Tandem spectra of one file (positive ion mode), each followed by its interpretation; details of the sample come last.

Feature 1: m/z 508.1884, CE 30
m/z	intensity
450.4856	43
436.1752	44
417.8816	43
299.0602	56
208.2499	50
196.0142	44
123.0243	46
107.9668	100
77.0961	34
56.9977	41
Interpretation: Unassigned. RT = 1195 s

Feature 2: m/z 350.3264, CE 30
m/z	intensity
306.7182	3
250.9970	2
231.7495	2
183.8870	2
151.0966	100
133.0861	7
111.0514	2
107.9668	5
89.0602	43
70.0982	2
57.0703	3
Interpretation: C19H44NO4+; most likely C19H40O4 as [M+NH4]+. No structure assigned. Class: Organooxygen compounds. Confidence 0.93. RT = 1196 s.
Assigned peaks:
  151.0966: C6H15O4+ (C13H29N lost)
Possible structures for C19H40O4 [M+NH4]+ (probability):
  2-[2-(2-tridecoxyethoxy)ethoxy]ethanol, CCCCCCCCCCCCCOCCOCCOCCO: 0.50
  2-[2-(2-tridecan-2-yloxyethoxy)ethoxy]ethanol, CCCCCCCCCCCC(C)OCCOCCOCCO: 0.09
  other: 0.41

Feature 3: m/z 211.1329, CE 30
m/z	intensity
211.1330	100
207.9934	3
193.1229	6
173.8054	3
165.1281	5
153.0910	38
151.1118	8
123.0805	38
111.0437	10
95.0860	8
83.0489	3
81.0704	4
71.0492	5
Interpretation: The ion is C12H19O3+. Confidence 1.00. RT = 1197 s.
Assigned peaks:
  211.1330: C12H19O3+ precursor
  193.1229: C12H17O2+ (H2O lost)
  165.1281: C11H17O+ (CH2O2 lost)
  153.0910: C9H13O2+ (C3H6O lost)
  151.1118: C10H15O+ (C2H4O2 lost)
  123.0805: C8H11O+ (C4H8O2 lost)
  111.0437: C6H7O2+ (C6H12O lost)
  95.0860: C7H11+ (C5H8O3 lost)
  83.0489: C5H7O+ (C7H12O2 lost)
  81.0704: C6H9+ (C6H10O3 lost)
  71.0492: C4H7O+ (C8H12O2 lost)

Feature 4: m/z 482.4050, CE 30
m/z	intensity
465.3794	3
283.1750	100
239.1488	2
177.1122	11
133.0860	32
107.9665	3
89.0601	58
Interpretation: C25H56NO7+; most likely C25H52O7 as [M+NH4]+. No structure assigned. Class: Organooxygen compounds. Confidence 0.92. RT = 1198 s.
Assigned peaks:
  283.1750: C12H27O7+ (C13H29N lost)
Possible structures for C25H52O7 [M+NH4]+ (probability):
  CCCCCCCCCCCCCOCCOCCOCCOCCOCCOCCO: 0.28
  CCCCCCCCCCCC(C)OCCOCCOCCOCCOCCOCCO (in silico): 0.06
  other: 0.66

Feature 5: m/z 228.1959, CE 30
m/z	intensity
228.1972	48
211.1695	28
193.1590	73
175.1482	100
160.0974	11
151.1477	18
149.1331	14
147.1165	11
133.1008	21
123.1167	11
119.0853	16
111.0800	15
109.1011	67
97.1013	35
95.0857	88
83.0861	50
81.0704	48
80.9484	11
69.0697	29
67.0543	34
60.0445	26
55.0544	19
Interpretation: The ion is C13H26NO2+. Class: Fatty Acyls. Confidence 1.00. RT = 1198 s.
Assigned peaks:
  228.1972: C13H26NO2+ precursor
  211.1695: C13H23O2+ (NH3 lost)
  193.1590: C13H21O+ (H2O + NH3 lost)
  175.1482: C13H19+ (2 H2O + NH3 lost)
  151.1477: C11H19+ (C2H7NO2 lost)
  149.1331: C11H17+ (C2H9NO2 lost)
  147.1165: C11H15+ (C2H11NO2 lost)
  133.1008: C10H13+ (C3H13NO2 lost)
  123.1167: C9H15+ (C4H11NO2 lost)
  119.0853: C9H11+ (C4H15NO2 lost)
  111.0800: C7H11O+ (C6H15NO lost)
  109.1011: C8H13+ (C5H13NO2 lost)
  97.1013: C7H13+ (C6H13NO2 lost)
  95.0857: C7H11+ (C6H15NO2 lost)
  83.0861: C6H11+ (C7H15NO2 lost)
  81.0704: C6H9+ (C7H17NO2 lost)
  69.0697: C5H9+ (C8H17NO2 lost)
  67.0543: C5H7+ (C8H19NO2 lost)
  60.0445: C2H6NO+ (C11H20O lost)
  55.0544: C4H7+ (C9H19NO2 lost)

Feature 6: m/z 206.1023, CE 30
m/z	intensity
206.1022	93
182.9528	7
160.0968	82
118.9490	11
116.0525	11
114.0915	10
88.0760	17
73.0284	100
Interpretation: C8H16NO5+; most likely C8H15NO5 as [M+H]+. No structure assigned. Class: Carboxylic acids and derivatives. Confidence 0.88. RT = 1198 s.
Assigned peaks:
  206.1022: C8H16NO5+ precursor
  160.0968: C7H14NO3+ (CH2O2 lost)
  114.0915: C6H12NO+ (C2H4O4 lost)
  88.0760: C4H10NO+ (C4H6O4 lost)
  73.0284: C3H5O2+ (C5H11NO3 lost)
Possible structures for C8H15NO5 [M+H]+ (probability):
  O=COCCN(CCO)CCOC=O (in silico): 0.12
  other: 0.88

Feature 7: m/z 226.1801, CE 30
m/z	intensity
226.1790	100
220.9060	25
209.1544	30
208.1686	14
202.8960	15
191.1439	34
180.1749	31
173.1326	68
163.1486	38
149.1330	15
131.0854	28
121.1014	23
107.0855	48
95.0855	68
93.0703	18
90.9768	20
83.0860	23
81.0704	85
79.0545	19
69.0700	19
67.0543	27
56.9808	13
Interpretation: The ion is C13H24NO2+. Confidence 0.98. RT = 1199 s.
Assigned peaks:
  226.1790: C13H24NO2+ precursor
  209.1544: C13H21O2+ (NH3 lost)
  191.1439: C13H19O+ (H2O + NH3 lost)
  180.1749: C12H22N+ (CH2O2 lost)
  173.1326: C13H17+ (2 H2O + NH3 lost)
  163.1486: C12H19+ (CH5NO2 lost)
  149.1330: C11H17+ (C2H7NO2 lost)
  131.0854: C10H11+ (C3H13NO2 lost)
  121.1014: C9H13+ (C4H11NO2 lost)
  107.0855: C8H11+ (C5H13NO2 lost)
  95.0855: C7H11+ (C6H13NO2 lost)
  93.0703: C7H9+ (C6H15NO2 lost)
  83.0860: C6H11+ (C7H13NO2 lost)
  81.0704: C6H9+ (C7H15NO2 lost)
  79.0545: C6H7+ (C7H17NO2 lost)
  69.0700: C5H9+ (C8H15NO2 lost)
  67.0543: C5H7+ (C8H17NO2 lost)

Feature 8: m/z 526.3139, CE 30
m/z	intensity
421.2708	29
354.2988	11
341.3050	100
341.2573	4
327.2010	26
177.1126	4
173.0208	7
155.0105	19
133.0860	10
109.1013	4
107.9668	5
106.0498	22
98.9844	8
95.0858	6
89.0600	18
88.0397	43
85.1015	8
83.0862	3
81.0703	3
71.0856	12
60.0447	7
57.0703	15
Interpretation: C24H48NO9P, [M+H]+: LPS 18:0 or an isomer (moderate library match). Branching and the place of the chain on the backbone are not determined. Belongs to lysophosphatidylserine. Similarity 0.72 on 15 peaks. RT = 1199 s.
Assigned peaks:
  421.2708: C21H42O6P+ (C3H7NO3 lost)
  341.3050: C21H41O3+ (C3H8NO6P lost)
  177.1126: C8H17O4+
  173.0208: C3H10O6P+
  155.0105: C3H8O5P+
  133.0860: C6H13O3+
  109.1013: C8H13+
  106.0498: C3H8NO3+
  98.9844: H4O4P+
  95.0858: C7H11+

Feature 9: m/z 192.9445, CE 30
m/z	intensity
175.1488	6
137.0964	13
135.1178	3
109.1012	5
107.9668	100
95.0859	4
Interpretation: Not annotated. RT = 1200 s

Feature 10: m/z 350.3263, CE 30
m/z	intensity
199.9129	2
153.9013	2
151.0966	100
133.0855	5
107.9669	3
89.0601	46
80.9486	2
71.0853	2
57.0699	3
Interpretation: C19H44NO4+; most likely C19H40O4 as [M+NH4]+. No structure assigned. Class: Organooxygen compounds. Confidence 0.94. RT = 1201 s.
Assigned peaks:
  151.0966: C6H15O4+ (C13H29N lost)
Possible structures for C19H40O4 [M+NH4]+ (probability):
  2-[2-(2-tridecoxyethoxy)ethoxy]ethanol, CCCCCCCCCCCCCOCCOCCOCCO: 0.50
  2-[2-(2-tridecan-2-yloxyethoxy)ethoxy]ethanol, CCCCCCCCCCCC(C)OCCOCCOCCO: 0.09
  other: 0.41

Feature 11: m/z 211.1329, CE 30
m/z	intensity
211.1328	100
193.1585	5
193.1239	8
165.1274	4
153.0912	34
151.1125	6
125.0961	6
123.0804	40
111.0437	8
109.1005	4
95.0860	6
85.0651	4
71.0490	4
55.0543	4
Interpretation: The ion is C12H19O3+. Confidence 1.00. RT = 1202 s.
Assigned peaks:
  211.1328: C12H19O3+ precursor
  165.1274: C11H17O+ (CH2O2 lost)
  153.0912: C9H13O2+ (C3H6O lost)
  151.1125: C10H15O+ (C2H4O2 lost)
  125.0961: C8H13O+ (C4H6O2 lost)
  123.0804: C8H11O+ (C4H8O2 lost)
  111.0437: C6H7O2+ (C6H12O lost)
  109.1005: C8H13+ (C4H6O3 lost)
  95.0860: C7H11+ (C5H8O3 lost)
  85.0651: C5H9O+ (C7H10O2 lost)
  71.0490: C4H7O+ (C8H12O2 lost)
  55.0543: C4H7+ (C8H12O3 lost)

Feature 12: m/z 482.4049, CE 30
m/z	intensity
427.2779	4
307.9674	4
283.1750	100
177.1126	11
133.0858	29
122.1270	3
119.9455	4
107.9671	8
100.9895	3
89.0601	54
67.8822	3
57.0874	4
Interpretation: C25H56NO7+; most likely C25H52O7 as [M+NH4]+. No structure assigned. Class: Organooxygen compounds. Confidence 0.90. RT = 1202 s.
Assigned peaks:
  283.1750: C12H27O7+ (C13H29N lost)
Possible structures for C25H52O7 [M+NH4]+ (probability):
  CCCCCCCCCCCCCOCCOCCOCCOCCOCCOCCO: 0.28
  CCCCCCCCCCCC(C)OCCOCCOCCOCCOCCOCCO (in silico): 0.06
  other: 0.66

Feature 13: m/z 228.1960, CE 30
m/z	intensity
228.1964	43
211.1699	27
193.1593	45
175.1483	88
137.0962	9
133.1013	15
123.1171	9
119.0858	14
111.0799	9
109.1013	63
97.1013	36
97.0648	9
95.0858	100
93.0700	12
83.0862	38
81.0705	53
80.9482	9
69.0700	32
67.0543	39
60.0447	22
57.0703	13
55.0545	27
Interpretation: The ion is C13H26NO2+. Class: Fatty Acyls. Confidence 1.00. RT = 1203 s.
Assigned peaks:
  228.1964: C13H26NO2+ precursor
  211.1699: C13H23O2+ (NH3 lost)
  193.1593: C13H21O+ (H2O + NH3 lost)
  175.1483: C13H19+ (2 H2O + NH3 lost)
  133.1013: C10H13+ (C3H13NO2 lost)
  123.1171: C9H15+ (C4H11NO2 lost)
  119.0858: C9H11+ (C4H15NO2 lost)
  111.0799: C7H11O+ (C6H15NO lost)
  109.1013: C8H13+ (C5H13NO2 lost)
  97.1013: C7H13+ (C6H13NO2 lost)
  97.0648: C6H9O+ (C7H17NO lost)
  95.0858: C7H11+ (C6H15NO2 lost)
  93.0700: C7H9+ (C6H17NO2 lost)
  83.0862: C6H11+ (C7H15NO2 lost)
  81.0705: C6H9+ (C7H17NO2 lost)
  69.0700: C5H9+ (C8H17NO2 lost)
  67.0543: C5H7+ (C8H19NO2 lost)
  60.0447: C2H6NO+ (C11H20O lost)
  57.0703: C4H9+ (C9H17NO2 lost)
  55.0545: C4H7+ (C9H19NO2 lost)

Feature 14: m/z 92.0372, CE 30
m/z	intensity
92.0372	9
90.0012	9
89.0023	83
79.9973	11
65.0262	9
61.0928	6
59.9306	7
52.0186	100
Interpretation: Not annotated. RT = 1203 s

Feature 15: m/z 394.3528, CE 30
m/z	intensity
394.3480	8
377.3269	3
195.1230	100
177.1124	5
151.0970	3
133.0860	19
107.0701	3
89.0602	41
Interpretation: C21H48NO5+; most likely C21H44O5 as [M+NH4]+. No structure assigned. Class: Organooxygen compounds. Confidence 0.98. RT = 1203 s.
Assigned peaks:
  195.1230: C8H19O5+ (C13H29N lost)
Possible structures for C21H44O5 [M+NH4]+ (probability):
  2-[2-[2-(2-tridecoxyethoxy)ethoxy]ethoxy]ethanol, CCCCCCCCCCCCCOCCOCCOCCOCCO: 0.13
  2-[2-[2-(2-tridecan-7-yloxyethoxy)ethoxy]ethoxy]ethanol, CCCCCCC(CCCCCC)OCCOCCOCCOCCO: 0.06
  CCCCCCCCCCCC(C)OCCOCCOCCOCCO (in silico): 0.04
  other: 0.77

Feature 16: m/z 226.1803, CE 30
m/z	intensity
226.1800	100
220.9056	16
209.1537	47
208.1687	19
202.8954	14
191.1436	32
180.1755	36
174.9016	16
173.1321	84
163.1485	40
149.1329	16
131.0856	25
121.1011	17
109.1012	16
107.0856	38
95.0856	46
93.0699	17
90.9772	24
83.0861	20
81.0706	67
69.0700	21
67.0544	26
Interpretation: The ion is C13H24NO2+. Confidence 0.98. RT = 1203 s.
Assigned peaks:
  226.1800: C13H24NO2+ precursor
  209.1537: C13H21O2+ (NH3 lost)
  191.1436: C13H19O+ (H2O + NH3 lost)
  180.1755: C12H22N+ (CH2O2 lost)
  173.1321: C13H17+ (2 H2O + NH3 lost)
  163.1485: C12H19+ (CH5NO2 lost)
  149.1329: C11H17+ (C2H7NO2 lost)
  131.0856: C10H11+ (C3H13NO2 lost)
  121.1011: C9H13+ (C4H11NO2 lost)
  109.1012: C8H13+ (C5H11NO2 lost)
  107.0856: C8H11+ (C5H13NO2 lost)
  95.0856: C7H11+ (C6H13NO2 lost)
  93.0699: C7H9+ (C6H15NO2 lost)
  83.0861: C6H11+ (C7H13NO2 lost)
  81.0706: C6H9+ (C7H15NO2 lost)
  69.0700: C5H9+ (C8H15NO2 lost)
  67.0544: C5H7+ (C8H17NO2 lost)

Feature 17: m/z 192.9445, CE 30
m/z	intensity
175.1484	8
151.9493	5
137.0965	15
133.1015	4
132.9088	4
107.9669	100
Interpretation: No confident match or formula. RT = 1205 s

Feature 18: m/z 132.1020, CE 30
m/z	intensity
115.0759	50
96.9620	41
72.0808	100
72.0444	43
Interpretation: The ion is C6H14NO2+. Confidence 1.00. RT = 1206 s.
Assigned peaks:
  115.0759: C6H11O2+ (NH3 lost)
  72.0808: C4H10N+ (C2H4O2 lost)
  72.0444: C3H6NO+ (C3H8O lost)
Possible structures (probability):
  3-Aminocaproic acid, CCCC(N)CC(=O)O as [M+H]+: 0.08
  Methyl tiglate, CC=C(C)C(=O)OC as [M+NH4]+: 0.04
  3-(propan-2-ylamino)propanoic acid, CC(C)NCCC(=O)O as [M+H]+: 0.04
  other: 0.84

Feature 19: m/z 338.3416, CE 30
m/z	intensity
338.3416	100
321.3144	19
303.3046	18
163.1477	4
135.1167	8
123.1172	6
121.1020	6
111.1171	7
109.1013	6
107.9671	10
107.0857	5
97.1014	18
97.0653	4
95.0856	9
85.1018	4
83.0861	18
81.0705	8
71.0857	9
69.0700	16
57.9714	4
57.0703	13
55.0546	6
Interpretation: The ion is C22H44NO+. Class: Fatty Acyls. Confidence 1.00. RT = 1206 s.
Assigned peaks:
  338.3416: C22H44NO+ precursor
  321.3144: C22H41O+ (NH3 lost)
  303.3046: C22H39+ (H2O + NH3 lost)
  163.1477: C12H19+ (C10H25NO lost)
  135.1167: C10H15+
  123.1172: C9H15+
  121.1020: C9H13+
  111.1171: C8H15+
  109.1013: C8H13+
  107.0857: C8H11+
  97.1014: C7H13+
  97.0653: C6H9O+
  95.0856: C7H11+
  85.1018: C6H13+
  83.0861: C6H11+
  81.0705: C6H9+
  71.0857: C5H11+
  69.0700: C5H9+
  57.0703: C4H9+
  55.0546: C4H7+

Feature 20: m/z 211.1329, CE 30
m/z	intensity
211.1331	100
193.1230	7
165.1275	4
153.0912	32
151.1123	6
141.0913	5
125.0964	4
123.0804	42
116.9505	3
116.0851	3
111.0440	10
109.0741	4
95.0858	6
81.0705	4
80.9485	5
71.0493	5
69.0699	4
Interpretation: The ion is C12H19O3+. Confidence 1.00. RT = 1206 s.
Assigned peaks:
  211.1331: C12H19O3+ precursor
  193.1230: C12H17O2+ (H2O lost)
  165.1275: C11H17O+ (CH2O2 lost)
  153.0912: C9H13O2+ (C3H6O lost)
  151.1123: C10H15O+ (C2H4O2 lost)
  141.0913: C8H13O2+ (C4H6O lost)
  125.0964: C8H13O+ (C4H6O2 lost)
  123.0804: C8H11O+ (C4H8O2 lost)
  111.0440: C6H7O2+ (C6H12O lost)
  95.0858: C7H11+ (C5H8O3 lost)
  81.0705: C6H9+ (C6H10O3 lost)
  71.0493: C4H7O+ (C8H12O2 lost)
  69.0699: C5H9+ (C7H10O3 lost)

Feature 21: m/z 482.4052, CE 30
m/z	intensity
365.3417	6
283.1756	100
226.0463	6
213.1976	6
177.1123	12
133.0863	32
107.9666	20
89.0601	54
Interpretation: C25H56NO7+; most likely C25H52O7 as [M+NH4]+. No structure assigned. Class: Organooxygen compounds. Confidence 0.90. RT = 1207 s.
Assigned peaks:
  365.3417: C24H45O2+ (CH11NO5 lost)
  283.1756: C12H27O7+ (C13H29N lost)
Possible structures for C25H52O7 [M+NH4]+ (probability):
  CCCCCCCCCCCCCOCCOCCOCCOCCOCCOCCO: 0.28
  CCCCCCCCCCCC(C)OCCOCCOCCOCCOCCOCCO (in silico): 0.06
  other: 0.66

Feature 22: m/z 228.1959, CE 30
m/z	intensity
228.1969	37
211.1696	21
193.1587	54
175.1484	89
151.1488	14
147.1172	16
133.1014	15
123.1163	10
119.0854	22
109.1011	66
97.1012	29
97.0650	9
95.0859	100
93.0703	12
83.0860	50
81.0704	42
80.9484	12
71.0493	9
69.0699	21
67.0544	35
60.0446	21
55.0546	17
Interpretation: The ion is C13H26NO2+. Class: Fatty Acyls. Confidence 1.00. RT = 1207 s.
Assigned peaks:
  228.1969: C13H26NO2+ precursor
  211.1696: C13H23O2+ (NH3 lost)
  193.1587: C13H21O+ (H2O + NH3 lost)
  175.1484: C13H19+ (2 H2O + NH3 lost)
  151.1488: C11H19+ (C2H7NO2 lost)
  147.1172: C11H15+ (C2H11NO2 lost)
  133.1014: C10H13+ (C3H13NO2 lost)
  123.1163: C9H15+ (C4H11NO2 lost)
  119.0854: C9H11+ (C4H15NO2 lost)
  109.1011: C8H13+ (C5H13NO2 lost)
  97.1012: C7H13+ (C6H13NO2 lost)
  97.0650: C6H9O+ (C7H17NO lost)
  95.0859: C7H11+ (C6H15NO2 lost)
  93.0703: C7H9+ (C6H17NO2 lost)
  83.0860: C6H11+ (C7H15NO2 lost)
  81.0704: C6H9+ (C7H17NO2 lost)
  71.0493: C4H7O+ (C9H19NO lost)
  69.0699: C5H9+ (C8H17NO2 lost)
  67.0544: C5H7+ (C8H19NO2 lost)
  60.0446: C2H6NO+ (C11H20O lost)
  55.0546: C4H7+ (C9H19NO2 lost)

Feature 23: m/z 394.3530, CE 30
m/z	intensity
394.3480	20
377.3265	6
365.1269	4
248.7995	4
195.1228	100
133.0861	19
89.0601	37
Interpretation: C21H48NO5+; most likely C21H44O5 as [M+NH4]+. No structure assigned. Class: Organooxygen compounds. Confidence 0.96. RT = 1208 s.
Assigned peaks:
  377.3265: C21H45O5+ (NH3 lost)
  195.1228: C8H19O5+ (C13H29N lost)
Possible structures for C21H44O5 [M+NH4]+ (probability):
  2-[2-[2-(2-tridecoxyethoxy)ethoxy]ethoxy]ethanol, CCCCCCCCCCCCCOCCOCCOCCOCCO: 0.13
  2-[2-[2-(2-tridecan-7-yloxyethoxy)ethoxy]ethoxy]ethanol, CCCCCCC(CCCCCC)OCCOCCOCCOCCO: 0.06
  CCCCCCCCCCCC(C)OCCOCCOCCOCCO (in silico): 0.04
  other: 0.77

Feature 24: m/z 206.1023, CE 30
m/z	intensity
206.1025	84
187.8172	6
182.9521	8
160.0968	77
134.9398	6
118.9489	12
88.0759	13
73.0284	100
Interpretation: C8H16NO5+; most likely C8H15NO5 as [M+H]+. No structure assigned. Class: Carboxylic acids and derivatives. Confidence 0.87. RT = 1208 s.
Assigned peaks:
  206.1025: C8H16NO5+ precursor
  160.0968: C7H14NO3+ (CH2O2 lost)
  88.0759: C4H10NO+ (C4H6O4 lost)
  73.0284: C3H5O2+ (C5H11NO3 lost)
Possible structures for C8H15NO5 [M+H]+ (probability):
  O=COCCN(CCO)CCOC=O (in silico): 0.12
  other: 0.88

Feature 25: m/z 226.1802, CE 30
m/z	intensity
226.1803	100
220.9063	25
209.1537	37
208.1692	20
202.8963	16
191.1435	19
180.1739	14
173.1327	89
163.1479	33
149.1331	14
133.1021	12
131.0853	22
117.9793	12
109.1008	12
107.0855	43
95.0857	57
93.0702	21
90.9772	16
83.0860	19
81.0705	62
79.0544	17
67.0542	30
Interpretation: The ion is C13H24NO2+. Confidence 0.98. RT = 1208 s.
Assigned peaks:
  226.1803: C13H24NO2+ precursor
  209.1537: C13H21O2+ (NH3 lost)
  208.1692: C13H22NO+ (H2O lost)
  191.1435: C13H19O+ (H2O + NH3 lost)
  180.1739: C12H22N+ (CH2O2 lost)
  173.1327: C13H17+ (2 H2O + NH3 lost)
  163.1479: C12H19+ (CH5NO2 lost)
  149.1331: C11H17+ (C2H7NO2 lost)
  133.1021: C10H13+ (C3H11NO2 lost)
  131.0853: C10H11+ (C3H13NO2 lost)
  109.1008: C8H13+ (C5H11NO2 lost)
  107.0855: C8H11+ (C5H13NO2 lost)
  95.0857: C7H11+ (C6H13NO2 lost)
  93.0702: C7H9+ (C6H15NO2 lost)
  83.0860: C6H11+ (C7H13NO2 lost)
  81.0705: C6H9+ (C7H15NO2 lost)
  79.0544: C6H7+ (C7H17NO2 lost)
  67.0542: C5H7+ (C8H17NO2 lost)

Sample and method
Instrument: Thermo Q Exactive Orbitrap
Study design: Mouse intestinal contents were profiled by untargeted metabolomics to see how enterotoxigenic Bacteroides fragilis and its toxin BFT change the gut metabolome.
Sample metadata: run type: pooled QC; chromatography: Reversed phase; Thermo Hypersil GOLD aQ (100 x 2.1mm,1.9um); material: Feces
Project: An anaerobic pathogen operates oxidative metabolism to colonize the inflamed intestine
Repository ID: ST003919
